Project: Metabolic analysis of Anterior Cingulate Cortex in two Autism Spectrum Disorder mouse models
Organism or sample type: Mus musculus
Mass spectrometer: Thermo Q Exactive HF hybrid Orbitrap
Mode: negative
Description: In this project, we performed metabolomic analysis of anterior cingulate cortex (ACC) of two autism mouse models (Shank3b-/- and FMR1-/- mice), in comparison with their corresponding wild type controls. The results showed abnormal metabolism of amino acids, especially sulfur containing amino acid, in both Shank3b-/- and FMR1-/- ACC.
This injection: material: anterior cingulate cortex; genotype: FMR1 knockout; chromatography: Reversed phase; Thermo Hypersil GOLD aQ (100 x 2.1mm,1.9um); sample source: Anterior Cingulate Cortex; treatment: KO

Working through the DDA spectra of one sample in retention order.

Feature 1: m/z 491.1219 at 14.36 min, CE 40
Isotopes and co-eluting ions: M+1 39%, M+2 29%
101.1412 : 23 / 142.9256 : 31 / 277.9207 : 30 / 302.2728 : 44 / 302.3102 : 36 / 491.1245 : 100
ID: Unassigned.

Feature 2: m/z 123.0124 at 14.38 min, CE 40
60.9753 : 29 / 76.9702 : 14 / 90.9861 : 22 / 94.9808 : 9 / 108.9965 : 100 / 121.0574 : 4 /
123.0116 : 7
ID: Tentative composition C3H7O3S-.
Fragment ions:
60.9753 = CHOS- (C2H6O2 lost)
76.9702 = CHO2S- (C2H6O lost)
90.9861 = C2H3O2S- (CH4O lost)
94.9808 = CH3O3S- (C2H4 lost)
108.9965 = C2H5O3S- (CH2 lost)
123.0116 = C3H7O3S- (precursor)

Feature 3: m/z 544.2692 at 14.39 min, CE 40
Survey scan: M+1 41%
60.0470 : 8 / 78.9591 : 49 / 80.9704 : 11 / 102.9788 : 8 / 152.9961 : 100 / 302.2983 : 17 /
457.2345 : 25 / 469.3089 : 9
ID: Lipid LPS 20:4 (C26H44NO9P, [M-H]-); chains and positions are not fixed.
Fragment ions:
78.9591 = O3P-
152.9961 = C3H6O5P-

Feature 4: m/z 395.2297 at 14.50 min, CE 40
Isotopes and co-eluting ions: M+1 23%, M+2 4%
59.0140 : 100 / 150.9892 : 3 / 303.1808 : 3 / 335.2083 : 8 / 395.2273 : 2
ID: The ion is best explained as C18H35O9-.
Fragment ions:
59.0140 = C2H3O2-
335.2083 = C16H31O7- (C2H4O2 lost)
395.2273 = C18H35O9- (precursor)

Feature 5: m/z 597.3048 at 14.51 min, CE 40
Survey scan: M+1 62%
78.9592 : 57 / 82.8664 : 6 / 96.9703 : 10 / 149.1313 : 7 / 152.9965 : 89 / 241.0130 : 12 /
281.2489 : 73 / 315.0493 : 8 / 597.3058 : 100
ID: [M-H]- of LPI 18:1, C27H51O12P (rule-based lipid annotation).
Fragment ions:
78.9592 = O3P-
96.9703 = H2O4P-
152.9965 = C3H6O5P-
241.0130 = C6H10O8P-
281.2489 = C18H33O2-
315.0493 = C9H16O10P-
597.3058 = C27H50O12P- (precursor)

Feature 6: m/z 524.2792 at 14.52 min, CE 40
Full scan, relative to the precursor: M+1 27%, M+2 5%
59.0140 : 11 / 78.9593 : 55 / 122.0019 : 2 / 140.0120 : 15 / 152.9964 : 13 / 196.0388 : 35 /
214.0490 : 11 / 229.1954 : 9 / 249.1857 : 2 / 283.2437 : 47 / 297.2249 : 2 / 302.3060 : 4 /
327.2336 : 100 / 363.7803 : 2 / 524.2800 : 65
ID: Fragments are those of a lysophosphatidylethanolamine. Mass fits LPE 22:6, C27H44NO7P, as [M-H]-. Double-bond position and branching are not determined.
Fragment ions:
59.0140 = C2H3O2-
78.9593 = O3P-
140.0120 = C2H7NO4P-
152.9964 = C3H6O5P-
196.0388 = C5H11NO5P-
214.0490 = C5H13NO6P-
283.2437 = C21H31-
327.2336 = C22H31O2- (C5H12NO5P lost)
524.2800 = C27H43NO7P- (precursor)

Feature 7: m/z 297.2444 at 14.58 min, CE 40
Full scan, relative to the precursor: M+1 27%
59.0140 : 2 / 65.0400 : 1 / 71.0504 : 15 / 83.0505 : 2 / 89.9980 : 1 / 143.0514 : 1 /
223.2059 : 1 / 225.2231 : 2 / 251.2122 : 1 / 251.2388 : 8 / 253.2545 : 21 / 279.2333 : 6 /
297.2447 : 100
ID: The ion is C18H33O3-. Class: Fatty Acyls.
Fragment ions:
59.0140 = C2H3O2-
65.0400 = C5H5-
71.0504 = C4H7O-
83.0505 = C5H7O-
225.2231 = C15H29O- (C3H4O2 lost)
251.2388 = C17H31O- (CH2O2 lost)
253.2545 = C17H33O- (CO2 lost)
279.2333 = C18H31O2- (H2O lost)
297.2447 = C18H33O3- (precursor)

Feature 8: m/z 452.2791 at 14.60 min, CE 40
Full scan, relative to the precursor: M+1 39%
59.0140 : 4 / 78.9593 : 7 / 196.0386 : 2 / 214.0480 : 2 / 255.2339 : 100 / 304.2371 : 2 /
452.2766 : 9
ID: [M-H]- of LPE 16:0, C21H44NO7P (rule-based lipid annotation). Branching and the place of the chain on the backbone are not determined.
Fragment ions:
78.9593 = O3P-
255.2339 = C16H31O2- (C5H12NO5P lost)
452.2766 = C21H43NO7P- (precursor)

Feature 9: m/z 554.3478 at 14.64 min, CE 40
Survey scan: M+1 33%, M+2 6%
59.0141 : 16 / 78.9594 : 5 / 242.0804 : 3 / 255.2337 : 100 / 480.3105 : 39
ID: The ion is C26H53NO9P-.
Fragment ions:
59.0141 = C2H3O2-
78.9594 = O3P-
255.2337 = C16H31O2-
480.3105 = C23H47NO7P- (C3H6O2 lost)

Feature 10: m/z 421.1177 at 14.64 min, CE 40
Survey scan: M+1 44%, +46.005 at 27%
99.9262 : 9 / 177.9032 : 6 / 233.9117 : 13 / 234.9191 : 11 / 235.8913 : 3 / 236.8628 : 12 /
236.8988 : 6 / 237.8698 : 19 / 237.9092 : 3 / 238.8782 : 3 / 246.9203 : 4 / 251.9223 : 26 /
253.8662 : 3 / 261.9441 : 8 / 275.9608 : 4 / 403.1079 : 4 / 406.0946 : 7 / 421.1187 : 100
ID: No annotation.

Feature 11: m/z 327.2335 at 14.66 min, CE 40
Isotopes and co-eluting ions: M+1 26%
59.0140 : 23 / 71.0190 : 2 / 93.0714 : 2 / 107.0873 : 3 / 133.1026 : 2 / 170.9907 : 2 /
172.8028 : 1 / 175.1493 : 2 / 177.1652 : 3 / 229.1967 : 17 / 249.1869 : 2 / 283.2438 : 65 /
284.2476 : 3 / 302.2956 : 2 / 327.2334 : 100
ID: Lipid FA 22:6 (C22H32O2, [M-H]-); chains and positions are not fixed.
Fragment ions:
59.0140 = C2H3O2-
107.0873 = C8H11-
177.1652 = C13H21- (C9H10O2 lost)
229.1967 = C17H25- (C5H6O2 lost)
283.2438 = C21H31- (CO2 lost)
327.2334 = C22H31O2- (precursor)

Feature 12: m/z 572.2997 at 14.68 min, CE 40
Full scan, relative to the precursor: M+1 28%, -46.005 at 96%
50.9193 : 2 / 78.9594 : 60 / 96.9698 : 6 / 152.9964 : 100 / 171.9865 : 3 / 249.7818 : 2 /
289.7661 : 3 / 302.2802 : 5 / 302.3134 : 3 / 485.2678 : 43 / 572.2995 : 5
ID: The ion is C28H47NO9P-.
Fragment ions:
78.9594 = O3P-
96.9698 = H2O4P-
152.9964 = C3H6O5P-
485.2678 = C25H42O7P- (C3H5NO2 lost)
572.2995 = C28H47NO9P- (precursor)

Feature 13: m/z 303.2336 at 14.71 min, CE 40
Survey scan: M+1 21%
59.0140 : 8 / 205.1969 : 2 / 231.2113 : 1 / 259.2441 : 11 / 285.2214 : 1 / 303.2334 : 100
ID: FA 20:4, C20H32O2, [M-H]- (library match).
Fragment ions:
59.0140 = C2H3O2-
205.1969 = C15H25- (C5H6O2 lost)
259.2441 = C19H31- (CO2 lost)
303.2334 = C20H31O2- (precursor)

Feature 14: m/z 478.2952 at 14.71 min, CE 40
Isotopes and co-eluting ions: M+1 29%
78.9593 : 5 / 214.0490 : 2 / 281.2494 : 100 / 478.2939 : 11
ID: [M-H]- of LPE 18:1, C23H46NO7P (rule-based lipid annotation). The chain is known only by its carbons and double bonds.
Fragment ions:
78.9593 = O3P-
281.2494 = C18H33O2- (C5H12NO5P lost)
478.2939 = C23H45NO7P- (precursor)

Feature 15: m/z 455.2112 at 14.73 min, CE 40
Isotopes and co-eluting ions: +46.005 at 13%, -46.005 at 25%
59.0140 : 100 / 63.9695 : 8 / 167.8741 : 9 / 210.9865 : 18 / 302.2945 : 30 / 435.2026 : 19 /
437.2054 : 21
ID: Unassigned.

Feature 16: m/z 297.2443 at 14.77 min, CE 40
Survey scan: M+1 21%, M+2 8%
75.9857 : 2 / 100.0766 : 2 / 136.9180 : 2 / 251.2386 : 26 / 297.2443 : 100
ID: The ion is C18H33O3-. Class: Fatty Acyls.
Fragment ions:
251.2386 = C17H31O- (CH2O2 lost)
297.2443 = C18H33O3- (precursor)

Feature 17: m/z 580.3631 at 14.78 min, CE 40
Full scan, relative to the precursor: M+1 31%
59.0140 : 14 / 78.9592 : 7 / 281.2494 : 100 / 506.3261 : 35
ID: The ion is C28H55NO9P-. Class: Glycerophospholipids.
Fragment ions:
59.0140 = C2H3O2-
78.9592 = O3P-
281.2494 = C18H33O2-
506.3261 = C25H49NO7P- (C3H6O2 lost)

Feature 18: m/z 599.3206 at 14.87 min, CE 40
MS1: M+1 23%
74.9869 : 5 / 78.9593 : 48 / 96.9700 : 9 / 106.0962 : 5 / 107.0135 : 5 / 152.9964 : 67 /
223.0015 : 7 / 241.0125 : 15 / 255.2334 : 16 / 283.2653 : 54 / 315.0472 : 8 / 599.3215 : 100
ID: [M-H]- of LPI 18:0, C27H53O12P (rule-based lipid annotation). The spectrum gives chain length, not branching or attachment site.
Fragment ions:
78.9593 = O3P-
96.9700 = H2O4P-
152.9964 = C3H6O5P-
223.0015 = C6H8O7P-
241.0125 = C6H10O8P-
255.2334 = C16H31O2-
283.2653 = C18H35O2-
599.3215 = C27H52O12P- (precursor)

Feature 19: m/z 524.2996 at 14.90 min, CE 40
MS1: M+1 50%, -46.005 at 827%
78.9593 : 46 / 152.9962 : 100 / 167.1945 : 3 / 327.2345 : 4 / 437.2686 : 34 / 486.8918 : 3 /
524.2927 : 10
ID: The ion is C24H47NO9P-.
Fragment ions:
78.9593 = O3P-
152.9962 = C3H6O5P-
327.2345 = C22H31O2- (C2H16NO7P lost)
437.2686 = C21H42O7P- (C3H5NO2 lost)

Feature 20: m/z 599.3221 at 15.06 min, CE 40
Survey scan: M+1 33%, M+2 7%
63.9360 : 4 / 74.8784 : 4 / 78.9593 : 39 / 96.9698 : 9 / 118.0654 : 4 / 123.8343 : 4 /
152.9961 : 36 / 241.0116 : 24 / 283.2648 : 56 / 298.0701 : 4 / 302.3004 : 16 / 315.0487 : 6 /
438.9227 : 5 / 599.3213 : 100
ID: LPI 18:0, C27H53O12P, [M-H]-; lysophosphatidylinositol by its class-specific fragments.
Fragment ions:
78.9593 = O3P-
96.9698 = H2O4P-
152.9961 = C3H6O5P-
283.2648 = C18H35O2-
315.0487 = C9H16O10P-
599.3213 = C27H52O12P- (precursor)

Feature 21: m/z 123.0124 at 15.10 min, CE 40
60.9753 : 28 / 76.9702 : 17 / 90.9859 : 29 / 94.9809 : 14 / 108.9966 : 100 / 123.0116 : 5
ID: Tentative composition C3H7O3S-.
Fragment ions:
60.9753 = CHOS- (C2H6O2 lost)
76.9702 = CHO2S- (C2H6O lost)
90.9859 = C2H3O2S- (CH4O lost)
94.9809 = CH3O3S- (C2H4 lost)
108.9966 = C2H5O3S- (CH2 lost)
123.0116 = C3H7O3S- (precursor)

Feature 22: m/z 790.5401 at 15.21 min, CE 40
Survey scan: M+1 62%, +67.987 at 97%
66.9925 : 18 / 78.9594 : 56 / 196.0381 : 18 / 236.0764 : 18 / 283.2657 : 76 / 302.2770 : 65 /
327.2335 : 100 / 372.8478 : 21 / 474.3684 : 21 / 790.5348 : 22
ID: Lipid: PE 18:0_22:6 (C45H78NO8P, [M-H]-). Double-bond positions are not determined.
Fragment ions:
78.9594 = O3P-
196.0381 = C5H11NO5P-
283.2657 = C18H35O2-
327.2335 = C22H31O2-
790.5348 = C45H77NO8P- (precursor)

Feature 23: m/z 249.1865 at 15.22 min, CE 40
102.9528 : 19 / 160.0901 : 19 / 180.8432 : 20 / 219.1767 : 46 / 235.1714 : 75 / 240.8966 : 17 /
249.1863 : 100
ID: Ion C16H25O2-, likely [M-H]- of C16H26O2; structure open.
Candidates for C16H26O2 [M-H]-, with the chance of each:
2,6-ditert-butyl-4-(methoxymethyl)phenol, COCc1cc(C(C)(C)C)c(O)c(C(C)(C)C)c1, p=27%
4-(methoxymethyl)-2,6-bis(2-methylpropyl)phenol, COCc1cc(CC(C)C)c(O)c(CC(C)C)c1, p=6%
Cc1cc(C(C)(C)CC(C)(C)C)cc(CO)c1O, p=6%
2,6-di(butan-2-yl)-4-(methoxymethyl)phenol, CCC(C)c1cc(COC)cc(C(C)CC)c1O, p=4%
none of these, p=57%
Fragment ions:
160.0901 = C11H12O-•
219.1767 = C15H23O- (CH2O lost)
235.1714 = C15H23O2- (CH2 lost)
249.1863 = C16H25O2- (precursor)

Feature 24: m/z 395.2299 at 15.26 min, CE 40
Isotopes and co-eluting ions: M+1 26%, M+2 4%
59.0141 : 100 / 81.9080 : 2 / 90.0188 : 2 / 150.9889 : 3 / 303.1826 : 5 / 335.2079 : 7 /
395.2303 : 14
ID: Tentative composition C18H35O9-. Another ion of the same compound would help confirm this.
Fragment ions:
59.0141 = C2H3O2-
303.1826 = C15H27O6- (C3H8O3 lost)
335.2079 = C16H31O7- (C2H4O2 lost)
395.2303 = C18H35O9- (precursor)

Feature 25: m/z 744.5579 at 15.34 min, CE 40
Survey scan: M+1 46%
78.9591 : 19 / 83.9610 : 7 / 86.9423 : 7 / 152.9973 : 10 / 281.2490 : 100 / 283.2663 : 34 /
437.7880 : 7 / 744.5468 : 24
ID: Ion C41H79NO8P-, likely [M-H]- of C41H80NO8P; structure open.
Fragment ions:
78.9591 = O3P-
152.9973 = C3H6O5P-
281.2490 = C18H33O2-

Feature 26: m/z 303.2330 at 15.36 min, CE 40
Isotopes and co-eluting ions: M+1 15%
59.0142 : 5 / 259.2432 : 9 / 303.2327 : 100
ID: The ion is C20H31O2-. Possibly formed in the source.
Fragment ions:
59.0142 = C2H3O2-
259.2432 = C19H31- (CO2 lost)
303.2327 = C20H31O2- (precursor)

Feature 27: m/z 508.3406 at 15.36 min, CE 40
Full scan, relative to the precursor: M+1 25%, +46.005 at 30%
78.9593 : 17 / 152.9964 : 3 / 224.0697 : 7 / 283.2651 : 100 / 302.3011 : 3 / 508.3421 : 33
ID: Ion C25H51NO7P-, likely [M-H]- of C25H52NO7P; structure open.
Candidates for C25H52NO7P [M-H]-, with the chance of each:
CCCCCCCCCCCCCCCCCC(=O)OCC(O)COP(=O)(O)OCCN(C)C, p=47%
none of these, p=53%
Fragment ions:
78.9593 = O3P-
224.0697 = C7H15NO5P-
283.2651 = C18H35O2-
508.3421 = C25H51NO7P- (precursor)

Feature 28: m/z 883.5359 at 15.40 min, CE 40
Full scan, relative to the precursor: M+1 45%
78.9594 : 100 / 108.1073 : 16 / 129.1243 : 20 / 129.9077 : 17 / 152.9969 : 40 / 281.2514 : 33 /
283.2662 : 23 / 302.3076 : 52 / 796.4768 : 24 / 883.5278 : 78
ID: No confident match or formula.

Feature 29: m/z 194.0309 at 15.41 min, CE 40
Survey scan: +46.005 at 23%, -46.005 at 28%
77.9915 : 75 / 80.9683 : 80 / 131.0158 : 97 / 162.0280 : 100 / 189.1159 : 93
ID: No annotation.
